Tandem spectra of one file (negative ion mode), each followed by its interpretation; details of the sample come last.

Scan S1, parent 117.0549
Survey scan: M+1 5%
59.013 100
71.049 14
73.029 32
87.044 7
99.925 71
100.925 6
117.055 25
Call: The ion is C5H9O3-. (p = 1.00). It comes off at 33 s. CE 57.
Peaks:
117.055 = C5H9O3- (precursor)
87.044 = C4H7O2- loss of CH2O
73.029 = C3H5O2- loss of C2H4O
71.049 = C4H7O- loss of CH2O2
59.013 = C2H3O2- loss of C3H6O

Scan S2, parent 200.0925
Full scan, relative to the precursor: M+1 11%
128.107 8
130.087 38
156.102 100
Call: Likely formula C9H15NO4 ([M-H]-, ion C9H14NO4-). (p = 0.99). It comes off at 26 s. CE 57.
Peaks:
156.102 = C8H14NO2- loss of CO2
130.087 = C6H12NO2- loss of C3H2O2
128.107 = C7H14NO- loss of C2O3
Possible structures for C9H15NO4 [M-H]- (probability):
4-methyl-2-(2-oxopropanoylamino)pentanoic acid, CC(=O)C(=O)NC(CC(C)C)C(=O)O: 10%
something else: 90%

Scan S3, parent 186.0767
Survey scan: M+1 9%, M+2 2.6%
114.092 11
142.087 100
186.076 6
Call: Likely formula C8H13NO4 ([M-H]-, ion C8H12NO4-). Class: Carboxylic acids and derivatives. (p = 0.93). It comes off at 30 s. CE 57.
Peaks:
186.076 = C8H12NO4- (precursor)
142.087 = C7H12NO2- loss of CO2
114.092 = C6H12NO- loss of C2O3
Possible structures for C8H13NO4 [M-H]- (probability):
3-methyl-2-(2-oxopropanoylamino)butanoic acid, CC(=O)C(=O)NC(C(=O)O)C(C)C: 13%
CCC(C)C(NC(=O)C=O)C(=O)O (in silico): 6%
CC(C)CC(NC(=O)C=O)C(=O)O (in silico): 4%
CC(C)C(=O)C(=O)NC(C)C(=O)O (in silico): 3%
something else: 74%

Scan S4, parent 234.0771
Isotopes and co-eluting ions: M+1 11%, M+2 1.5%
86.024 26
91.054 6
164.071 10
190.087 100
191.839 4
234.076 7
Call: Likely formula C12H13NO4 ([M-H]-, ion C12H12NO4-). Class: Carboxylic acids and derivatives. (p = 0.99). It comes off at 30 s. CE 57.
Peaks:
234.076 = C12H12NO4- (precursor)
190.087 = C11H12NO2- loss of CO2
164.071 = C9H10NO2- loss of C3H2O2
91.054 = C7H7- loss of C5H5NO4
86.024 = C3H4NO2- loss of C9H8O2
Possible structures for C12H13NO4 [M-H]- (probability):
2-(2-oxopropanoylamino)-3-phenylpropanoic acid, CC(=O)C(=O)NC(Cc1ccccc1)C(=O)O: 29%
2-[[(2S)-oxirane-2-carbonyl]amino]-3-phenylpropanoic acid, O=C(O)C(Cc1ccccc1)NC(=O)C1CO1: 5%
2-(2-carboxyethylideneamino)-3-phenylpropanoic acid, O=C(O)CC=NC(Cc1ccccc1)C(=O)O: 4%
something else: 62%

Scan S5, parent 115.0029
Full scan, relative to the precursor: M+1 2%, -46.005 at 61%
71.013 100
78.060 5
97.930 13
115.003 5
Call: The ion is C4H3O4-. (p = 1.00). It comes off at 28 s. CE 57.
Peaks:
115.003 = C4H3O4- (precursor)
71.013 = C3H3O2- loss of CO2

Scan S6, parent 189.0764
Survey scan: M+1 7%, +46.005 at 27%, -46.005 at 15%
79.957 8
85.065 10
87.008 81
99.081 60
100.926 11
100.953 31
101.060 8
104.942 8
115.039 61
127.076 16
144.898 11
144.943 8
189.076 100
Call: The ion is C8H13O5-. (p = 1.00). It comes off at 31 s. CE 57.
Peaks:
189.076 = C8H13O5- (precursor)
127.076 = C7H11O2- loss of CH2O3
115.039 = C5H7O3- loss of C3H6O2
101.060 = C5H9O2- loss of C3H4O3
99.081 = C6H11O- loss of C2H2O4
87.008 = C3H3O3- loss of C5H10O2
85.065 = C5H9O- loss of C3H4O4

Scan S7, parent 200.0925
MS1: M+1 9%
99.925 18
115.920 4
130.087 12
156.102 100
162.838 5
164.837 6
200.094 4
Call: Likely formula C9H15NO4 ([M-H]-, ion C9H14NO4-). (p = 0.98). It comes off at 35 s. CE 57.
Peaks:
200.094 = C9H14NO4- (precursor)
156.102 = C8H14NO2- loss of CO2
130.087 = C6H12NO2- loss of C3H2O2

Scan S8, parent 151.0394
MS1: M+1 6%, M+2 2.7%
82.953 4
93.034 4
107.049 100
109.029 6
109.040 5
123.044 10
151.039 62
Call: Likely formula C8H8O3 ([M-H]-, ion C8H7O3-). (p = 0.96). It comes off at 28 s. CE 57.
Peaks:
151.039 = C8H7O3- (precursor)
123.044 = C7H7O2- loss of CO
109.029 = C6H5O2- loss of C2H2O
107.049 = C7H7O- loss of CO2
93.034 = C6H5O- loss of C2H2O2
Possible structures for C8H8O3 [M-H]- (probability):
4-hydroxyphenylacetic acid, O=C(O)Cc1ccc(O)cc1: 19%
Mandelic acid, O=C(O)C(O)c1ccccc1: 3%
something else: 78%

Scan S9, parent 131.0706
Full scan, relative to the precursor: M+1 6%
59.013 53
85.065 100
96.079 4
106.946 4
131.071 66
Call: The ion is C6H11O3-. (p = 1.00). It comes off at 31 s. CE 57.
Peaks:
131.071 = C6H11O3- (precursor)
85.065 = C5H9O- loss of CH2O2
59.013 = C2H3O2- loss of C4H8O

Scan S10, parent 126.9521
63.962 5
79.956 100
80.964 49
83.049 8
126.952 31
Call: Likely formula CH4O3S2 ([M-H]-, ion CH3O3S2-). (p = 0.99). It comes off at 31 s. CE 57.
Peaks:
126.952 = CH3O3S2- (precursor)
80.964 = HO3S- loss of CH2S
Possible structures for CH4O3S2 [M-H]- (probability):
sulfanylmethanesulfonic acid, O=S(=O)(O)CS: 38%
sulfosulfanylmethane, CSS(=O)(=O)O: 37%
something else: 25%

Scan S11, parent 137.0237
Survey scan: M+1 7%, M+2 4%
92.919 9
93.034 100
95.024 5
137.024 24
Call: Likely formula C7H6O3 ([M-H]-, ion C7H5O3-). (p = 0.99). It comes off at 28 s. CE 57.
Peaks:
137.024 = C7H5O3- (precursor)
93.034 = C6H5O- loss of CO2
Possible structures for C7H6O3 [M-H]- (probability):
Salicylic acid, O=C(O)c1ccccc1O: 49%
4-Hydroxybenzoic acid, O=C(O)c1ccc(O)cc1: 18%
something else: 33%

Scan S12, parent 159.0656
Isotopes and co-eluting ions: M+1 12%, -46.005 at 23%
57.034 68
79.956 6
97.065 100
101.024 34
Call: The ion is C7H11O4-. (p = 1.00). It comes off at 32 s. CE 57.
Peaks:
101.024 = C4H5O3- loss of C3H6O
97.065 = C6H9O- loss of CH2O3
57.034 = C3H5O- loss of C4H6O3

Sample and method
Acquired on: Thermo Q Exactive HF hybrid Orbitrap
Sample metadata: run type: pooled QC; chromatography: HILIC; ACQUITY UPLC BEH Amide (150 x 2.1mm,1.7um); sample source: bacterial growth media; material: Media; factor: Pool
Project: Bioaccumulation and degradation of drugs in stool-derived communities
